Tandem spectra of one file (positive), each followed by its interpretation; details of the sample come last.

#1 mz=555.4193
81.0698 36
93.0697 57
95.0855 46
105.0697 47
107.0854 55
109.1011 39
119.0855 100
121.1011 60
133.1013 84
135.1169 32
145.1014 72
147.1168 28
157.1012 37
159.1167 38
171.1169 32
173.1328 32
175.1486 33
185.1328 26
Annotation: Likely formula C39H54O2 ([M+H]+, ion C39H55O2+). Class: Prenol lipids. (p = 0.96). RT = 16.8 min.
Peak assignments: m/z 81.0698 C6H9+; m/z 93.0697 C7H9+; m/z 95.0855 C7H11+; m/z 105.0697 C8H9+; m/z 107.0854 C8H11+; m/z 109.1011 C8H13+; m/z 119.0855 C9H11+; m/z 121.1011 C9H13+; m/z 133.1013 C10H13+; m/z 135.1169 C10H15+; m/z 145.1014 C11H13+; m/z 147.1168 C11H15+; m/z 157.1012 C12H13+; m/z 159.1167 C12H15+; m/z 171.1169 C13H15+; m/z 173.1328 C13H17+; m/z 175.1486 C13H19+; m/z 185.1328 C14H17+

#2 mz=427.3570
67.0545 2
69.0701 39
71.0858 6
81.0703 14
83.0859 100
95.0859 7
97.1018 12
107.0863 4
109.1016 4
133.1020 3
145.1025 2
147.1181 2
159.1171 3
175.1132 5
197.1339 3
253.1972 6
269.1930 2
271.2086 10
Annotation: Likely formula C29H46O2 ([M+H]+, ion C29H47O2+). Class: Steroids and steroid derivatives. (p = 0.92). RT = 17.1 min.
Structure candidates for C29H46O2 [M+H]+, most likely first: 6-Hydroxystigmasta-4,22-dien-3-one, CCC(C=CC(C)C1CCC2C3CC(O)C4=CC(=O)CCC4(C)C3CCC12C)C(C)C (0.10); 7-Oxostigmasterol, CCC(C=CC(C)C1CCC2C3C(=O)C=C4CC(O)CCC4(C)C3CCC12C)C(C)C (0.10); CCC(C=CC(C)C1CCC2C3CC(=O)C4CC5OC5CC4(C)C3CCC12C)C(C)C (0.07); CCC(C=CC(C)C1CCC2C3CC=C4CC(O)CC(=O)C4(C)C3CCC12C)C(C)C (0.04); something else (0.69)
Peak assignments: m/z 69.0701 C5H9+; m/z 71.0858 C5H11+; m/z 81.0703 C6H9+; m/z 83.0859 C6H11+; m/z 95.0859 C7H11+; m/z 97.1018 C7H13+; m/z 109.1016 C8H13+

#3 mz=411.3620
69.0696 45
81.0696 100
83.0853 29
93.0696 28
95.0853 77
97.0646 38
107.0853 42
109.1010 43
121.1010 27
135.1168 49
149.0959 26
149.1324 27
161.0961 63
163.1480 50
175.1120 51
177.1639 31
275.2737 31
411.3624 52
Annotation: Likely formula C29H46O ([M+H]+, ion C29H47O+). Class: Steroids and steroid derivatives. (p = 0.70). RT = 16.7 min.
Structure candidates for C29H46O [M+H]+, most likely first: Stigmasta-4,6-dien-3-one, CCC(CCC(C)C1CCC2C3C=CC4=CC(=O)CCC4(C)C3CCC12C)C(C)C (0.28); Stigmasta-3,5-dien-7-one, CCC(CCC(C)C1CCC2C3C(=O)C=C4C=CCCC4(C)C3CCC12C)C(C)C (0.08); 2,4-Methylene cholesterol, C=C1CC2(C)C(=CCC3C2CCC2(C)C(C(C)CCCC(C)C)CCC32)C(=C)C1O (0.03); something else (0.61)
Peak assignments: m/z 69.0696 C5H9+; m/z 81.0696 C6H9+; m/z 83.0853 C6H11+; m/z 93.0696 C7H9+; m/z 95.0853 C7H11+; m/z 97.0646 C6H9O+; m/z 107.0853 C8H11+; m/z 109.1010 C8H13+; m/z 121.1010 C9H13+; m/z 135.1168 C10H15+; m/z 149.0959 C10H13O+; m/z 149.1324 C11H17+; m/z 161.0961 C11H13O+; m/z 163.1480 C12H19+; m/z 175.1120 C12H15O+; m/z 177.1639 C13H21+; m/z 275.2737 C20H35+; m/z 411.3624 C29H47O+ precursor

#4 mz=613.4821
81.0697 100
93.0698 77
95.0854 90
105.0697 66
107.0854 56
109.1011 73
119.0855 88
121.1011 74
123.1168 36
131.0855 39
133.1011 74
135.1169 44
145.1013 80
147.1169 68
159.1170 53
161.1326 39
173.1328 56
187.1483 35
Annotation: Ion formula probably C39H65O5+. RT = 16.8 min.
Peak assignments: m/z 81.0697 C6H9+; m/z 93.0698 C7H9+; m/z 95.0854 C7H11+; m/z 105.0697 C8H9+; m/z 107.0854 C8H11+; m/z 109.1011 C8H13+; m/z 119.0855 C9H11+; m/z 121.1011 C9H13+; m/z 123.1168 C9H15+; m/z 131.0855 C10H11+; m/z 133.1011 C10H13+; m/z 135.1169 C10H15+; m/z 145.1013 C11H13+; m/z 147.1169 C11H15+; m/z 159.1170 C12H15+; m/z 161.1326 C12H17+; m/z 173.1328 C13H17+; m/z 187.1483 C14H19+

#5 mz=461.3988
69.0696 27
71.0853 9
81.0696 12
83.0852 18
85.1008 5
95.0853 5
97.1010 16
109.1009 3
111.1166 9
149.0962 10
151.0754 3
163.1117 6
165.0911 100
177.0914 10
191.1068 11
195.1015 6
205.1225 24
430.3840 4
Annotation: Likely formula C30H52O3 ([M+H]+, ion C30H53O3+). Class: Prenol lipids. (p = 0.77). RT = 16.6 min.
Structure candidates for C30H52O3 [M+H]+, most likely first: Cc1c(C)c2c(c(C)c1OCO)CCC(C)(CCCC(C)CCCC(C)CCCC(C)C)O2 (0.08); Cc1c(C)c2c(c(C)c1O)CC(CO)C(C)(CCCC(C)CCCC(C)CCCC(C)C)O2 (0.05); COC1Cc2c(C)c(O)c(C)c(C)c2OC1(C)CCCC(C)CCCC(C)CCCC(C)C (0.03); something else (0.84)
Peak assignments: m/z 69.0696 C5H9+; m/z 71.0853 C5H11+; m/z 81.0696 C6H9+; m/z 83.0852 C6H11+; m/z 85.1008 C6H13+; m/z 95.0853 C7H11+; m/z 97.1010 C7H13+; m/z 111.1166 C8H15+; m/z 149.0962 C10H13O+; m/z 163.1117 C11H15O+; m/z 165.0911 C10H13O2+; m/z 177.0914 C11H13O2+; m/z 191.1068 C12H15O2+; m/z 195.1015 C11H15O3+; m/z 205.1225 C13H17O2+

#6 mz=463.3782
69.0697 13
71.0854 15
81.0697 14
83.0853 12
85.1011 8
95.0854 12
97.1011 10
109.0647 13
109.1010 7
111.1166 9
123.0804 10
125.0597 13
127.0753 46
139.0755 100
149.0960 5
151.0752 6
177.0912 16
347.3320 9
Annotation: Likely formula C29H50O4 ([M+H]+, ion C29H51O4+). (p = 0.86). RT = 17.0 min.
Structure candidates for C29H50O4 [M+H]+, most likely first: Alpha-Tocospiro A, CC(=O)C1(O)C(C)=C(C)C(=O)C12CCC(C)(CCCC(C)CCCC(C)CCCC(C)C)O2 (0.15); CC(=O)C12OC(C)(CCCC(C)CCCC(C)CCCC(C)C)CCC1(O)C(=O)C(C)=C2C (0.09); CC1=C(CCC(C)(O)CCCC(C)CCCC(C)CCCC(C)C)C(=O)C2(C)OC2(C)C1=O (0.05); CC1=C(C)C(=O)C2(C)OC(C)(CCCC(C)CCCC(C)CCCC(C)C)CCC2(O)C1=O (0.04); CC1=C(C)C(=O)C2(CCC(C)(O)CCCC(C)CCCC(C)CCCC(C)C)OC2(C)C1=O (0.04); something else (0.63)
Peak assignments: m/z 69.0697 C5H9+; m/z 71.0854 C5H11+; m/z 81.0697 C6H9+; m/z 83.0853 C6H11+; m/z 85.1011 C6H13+; m/z 95.0854 C7H11+; m/z 97.1011 C7H13+; m/z 109.0647 C7H9O+; m/z 109.1010 C8H13+; m/z 111.1166 C8H15+; m/z 123.0804 C8H11O+; m/z 125.0597 C7H9O2+; m/z 127.0753 C7H11O2+; m/z 139.0755 C8H11O2+; m/z 149.0960 C10H13O+; m/z 151.0752 C9H11O2+; m/z 177.0912 C11H13O2+

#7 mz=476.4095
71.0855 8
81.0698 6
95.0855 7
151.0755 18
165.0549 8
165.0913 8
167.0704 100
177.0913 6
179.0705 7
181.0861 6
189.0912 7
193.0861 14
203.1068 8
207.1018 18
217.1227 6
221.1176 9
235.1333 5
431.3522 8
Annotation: Formula C30H53NO3 ([M+H]+), rings plus double bonds: 5. No structure assigned. RT = 18.2 min.
Peak assignments: m/z 71.0855 C5H11+; m/z 81.0698 C6H9+; m/z 95.0855 C7H11+; m/z 151.0755 C9H11O2+; m/z 165.0549 C9H9O3+; m/z 165.0913 C10H13O2+; m/z 167.0704 C9H11O3+; m/z 177.0913 C11H13O2+; m/z 179.0705 C10H11O3+; m/z 181.0861 C10H13O3+; m/z 189.0912 C12H13O2+; m/z 193.0861 C11H13O3+; m/z 203.1068 C13H15O2+; m/z 207.1018 C12H15O3+; m/z 217.1227 C14H17O2+; m/z 221.1176 C13H17O3+; m/z 235.1333 C14H19O3+; m/z 431.3522 C28H47O3+

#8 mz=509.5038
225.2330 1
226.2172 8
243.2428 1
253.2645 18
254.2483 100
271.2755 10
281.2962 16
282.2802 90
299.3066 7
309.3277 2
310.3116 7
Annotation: Likely formula C32H64N2O2 ([M+H]+, ion C32H65N2O2+). Class: Fatty Acyls. (p = 0.94). RT = 17.0 min.
Structure candidates for C32H64N2O2 [M+H]+, most likely first: N-[2-(tetradecanoylamino)ethyl]hexadecanamide, CCCCCCCCCCCCCCCC(=O)NCCNC(=O)CCCCCCCCCCCCC (0.50); something else (0.50)
Peak assignments: m/z 226.2172 C14H28NO+; m/z 253.2645 C16H33N2+; m/z 254.2483 C16H32NO+

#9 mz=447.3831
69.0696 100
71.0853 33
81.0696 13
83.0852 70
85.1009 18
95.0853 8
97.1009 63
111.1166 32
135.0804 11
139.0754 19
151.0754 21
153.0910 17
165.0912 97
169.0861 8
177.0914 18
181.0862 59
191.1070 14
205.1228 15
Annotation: Likely formula C29H50O3 ([M+H]+, ion C29H51O3+). Class: Prenol lipids. (p = 0.73). RT = 16.6 min.
Structure candidates for C29H50O3 [M+H]+, most likely first: Tocopherylquinone, CC1=C(C)C(=O)C(CCC(C)(O)CCCC(C)CCCC(C)CCCC(C)C)=C(C)C1=O (0.28); Cc1c(O)c(C)c2c(c1CO)OC(C)(CCCC(C)CCCC(C)CCCC(C)C)CC2 (0.13); CC1=C(C)C2(O)OC(C)(CCCC(C)CCCC(C)CCCC(C)C)CCC2=C(C)C1=O (0.08); Cc1c(C)c2c(c(C)c1OO)CCC(C)(CCCC(C)CCCC(C)CCCC(C)C)O2 (0.07); CC1=C(C)C2=C(CCC(C)(CCCC(C)CCCC(C)CCCC(C)C)O2)C(C)(O)C1=O (0.07); something else (0.37)
Peak assignments: m/z 69.0696 C5H9+; m/z 71.0853 C5H11+; m/z 81.0696 C6H9+; m/z 83.0852 C6H11+; m/z 85.1009 C6H13+; m/z 95.0853 C7H11+; m/z 97.1009 C7H13+; m/z 111.1166 C8H15+; m/z 135.0804 C9H11O+; m/z 139.0754 C8H11O2+; m/z 151.0754 C9H11O2+; m/z 153.0910 C9H13O2+; m/z 165.0912 C10H13O2+; m/z 169.0861 C9H13O3+; m/z 177.0914 C11H13O2+; m/z 181.0862 C10H13O3+; m/z 191.1070 C12H15O2+; m/z 205.1228 C13H17O2+

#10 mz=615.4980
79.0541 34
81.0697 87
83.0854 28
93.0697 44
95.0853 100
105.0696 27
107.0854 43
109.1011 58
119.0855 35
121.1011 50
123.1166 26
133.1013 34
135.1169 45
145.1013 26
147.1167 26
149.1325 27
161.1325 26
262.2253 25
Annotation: Likely formula C39H66O5 ([M+H]+, ion C39H67O5+). Class: Glycerolipids. (p = 0.91). RT = 17.9 min.
Peak assignments: m/z 79.0541 C6H7+; m/z 81.0697 C6H9+; m/z 83.0854 C6H11+; m/z 93.0697 C7H9+; m/z 95.0853 C7H11+; m/z 105.0696 C8H9+; m/z 107.0854 C8H11+; m/z 109.1011 C8H13+; m/z 119.0855 C9H11+; m/z 121.1011 C9H13+; m/z 123.1166 C9H15+; m/z 133.1013 C10H13+; m/z 135.1169 C10H15+; m/z 145.1013 C11H13+; m/z 147.1167 C11H15+; m/z 149.1325 C11H17+; m/z 161.1325 C12H17+

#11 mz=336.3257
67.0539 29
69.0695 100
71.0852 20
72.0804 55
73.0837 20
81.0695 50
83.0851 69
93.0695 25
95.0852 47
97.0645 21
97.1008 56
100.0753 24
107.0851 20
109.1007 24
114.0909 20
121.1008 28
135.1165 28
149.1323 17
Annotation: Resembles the [M+H]+ spectrum of FA 18:1 amide (m/z 282.2791); the precursor differs by +C4H6. So [M+H]+ of C22H41NO. Treat the relationship as a lead only. RT = 17.0 min.
Peak assignments: m/z 67.0539 C5H7+; m/z 69.0695 C5H9+; m/z 71.0852 C5H11+; m/z 72.0804 C4H10N+; m/z 81.0695 C6H9+; m/z 83.0851 C6H11+; m/z 93.0695 C7H9+; m/z 95.0852 C7H11+; m/z 97.0645 C6H9O+; m/z 97.1008 C7H13+; m/z 100.0753 C5H10NO+; m/z 107.0851 C8H11+; m/z 109.1007 C8H13+; m/z 114.0909 C6H12NO+; m/z 121.1008 C9H13+; m/z 135.1165 C10H15+; m/z 149.1323 C11H17+

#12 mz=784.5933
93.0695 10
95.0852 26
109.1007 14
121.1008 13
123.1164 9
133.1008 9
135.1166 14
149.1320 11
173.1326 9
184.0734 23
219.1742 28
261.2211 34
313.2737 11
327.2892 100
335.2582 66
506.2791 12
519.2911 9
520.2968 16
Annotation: monogalactosyldiacylglycerol; MGDG 17:0_18:3; C44H78O10; [M+NH4]+. RT = 17.0 min.
Peak assignments: m/z 93.0695 C7H9+; m/z 95.0852 C7H11+; m/z 109.1007 C8H13+; m/z 121.1008 C9H13+; m/z 123.1164 C9H15+; m/z 133.1008 C10H13+; m/z 135.1166 C10H15+; m/z 149.1320 C11H17+; m/z 173.1326 C13H17+; m/z 219.1742 C15H23O+; m/z 261.2211 C18H29O+; m/z 313.2737 C19H37O3+; m/z 327.2892 C20H39O3+; m/z 335.2582 C21H35O3+

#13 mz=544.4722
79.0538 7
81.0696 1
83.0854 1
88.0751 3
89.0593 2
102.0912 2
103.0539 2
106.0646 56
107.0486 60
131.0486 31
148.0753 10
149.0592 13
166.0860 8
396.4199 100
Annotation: Formula C35H61NO3 ([M+H]+), rings plus double bonds: 6. No structure assigned. RT = 17.6 min.
Peak assignments: m/z 79.0538 C6H7+; m/z 106.0646 C7H8N+; m/z 107.0486 C7H7O+; m/z 131.0486 C9H7O+; m/z 148.0753 C9H10NO+; m/z 149.0592 C9H9O2+; m/z 166.0860 C9H12NO2+; m/z 396.4199 C26H54NO+

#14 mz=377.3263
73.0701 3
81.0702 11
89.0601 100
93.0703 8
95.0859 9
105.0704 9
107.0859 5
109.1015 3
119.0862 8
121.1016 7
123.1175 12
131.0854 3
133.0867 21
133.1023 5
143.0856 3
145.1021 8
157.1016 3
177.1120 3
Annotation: Likely formula C21H44O5 ([M+H]+, ion C21H45O5+). Class: Organooxygen compounds. (p = 0.92). RT = 16.7 min.
Structure candidates for C21H44O5 [M+H]+, most likely first: 2-[2-[2-(2-tridecoxyethoxy)ethoxy]ethoxy]ethanol, CCCCCCCCCCCCCOCCOCCOCCOCCO (0.10); something else (0.90)
Peak assignments: m/z 81.0702 C6H9+; m/z 93.0703 C7H9+; m/z 95.0859 C7H11+; m/z 105.0704 C8H9+; m/z 107.0859 C8H11+; m/z 119.0862 C9H11+; m/z 121.1016 C9H13+; m/z 123.1175 C9H15+

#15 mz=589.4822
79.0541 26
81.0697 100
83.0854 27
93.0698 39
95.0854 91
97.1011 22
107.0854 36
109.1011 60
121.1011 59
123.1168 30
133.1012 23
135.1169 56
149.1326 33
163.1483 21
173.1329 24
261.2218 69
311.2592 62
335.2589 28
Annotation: Likely formula C37H64O5 ([M+H]+, ion C37H65O5+). Class: Glycerolipids. (p = 0.94). RT = 17.8 min.
Peak assignments: m/z 79.0541 C6H7+; m/z 81.0697 C6H9+; m/z 83.0854 C6H11+; m/z 93.0698 C7H9+; m/z 95.0854 C7H11+; m/z 97.1011 C7H13+; m/z 107.0854 C8H11+; m/z 109.1011 C8H13+; m/z 121.1011 C9H13+; m/z 123.1168 C9H15+; m/z 133.1012 C10H13+; m/z 135.1169 C10H15+; m/z 149.1326 C11H17+; m/z 163.1483 C12H19+; m/z 173.1329 C13H17+; m/z 261.2218 C18H29O+; m/z 335.2589 C21H35O3+

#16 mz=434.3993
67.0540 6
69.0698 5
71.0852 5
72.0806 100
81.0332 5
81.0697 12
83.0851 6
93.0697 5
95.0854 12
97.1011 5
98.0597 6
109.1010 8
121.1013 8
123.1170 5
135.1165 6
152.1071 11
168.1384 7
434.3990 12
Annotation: Ion formula probably C28H52NO2+. (p = 0.82). RT = 17.5 min.
Peak assignments: m/z 67.0540 C5H7+; m/z 69.0698 C5H9+; m/z 71.0852 C5H11+; m/z 72.0806 C4H10N+; m/z 81.0332 C5H5O+; m/z 81.0697 C6H9+; m/z 83.0851 C6H11+; m/z 93.0697 C7H9+; m/z 95.0854 C7H11+; m/z 97.1011 C7H13+; m/z 98.0597 C5H8NO+; m/z 109.1010 C8H13+; m/z 121.1013 C9H13+; m/z 123.1170 C9H15+; m/z 135.1165 C10H15+; m/z 152.1071 C9H14NO+; m/z 168.1384 C10H18NO+; m/z 434.3990 C28H52NO2+ precursor

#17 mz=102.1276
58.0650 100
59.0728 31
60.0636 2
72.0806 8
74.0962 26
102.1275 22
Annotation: Likely formula C6H15N ([M+H]+, ion C6H16N+). Class: Organonitrogen compounds. (p = 0.98). RT = 17.7 min.
Structure candidates for C6H15N [M+H]+, most likely first: hexylamine, CCCCCCN (0.48); Triethylamine, CCN(CC)CC (0.21); trimethyl(propyl)azanium, [CH2-]CC[N+](C)(C)C (0.05); something else (0.26)
Peak assignments: m/z 58.0650 C3H8N+; m/z 72.0806 C4H10N+; m/z 74.0962 C4H12N+; m/z 102.1275 C6H16N+ precursor

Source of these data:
Species: Piper
Mass spectrometer: Orbitrap ID-X
Preparation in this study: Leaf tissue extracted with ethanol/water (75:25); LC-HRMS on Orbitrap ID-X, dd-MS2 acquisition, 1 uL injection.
Extract: ethanol/water 75:25
Method: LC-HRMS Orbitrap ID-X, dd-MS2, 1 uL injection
Material: leaf
Title: Piper Plants LC-HRMS Screening
Keywords: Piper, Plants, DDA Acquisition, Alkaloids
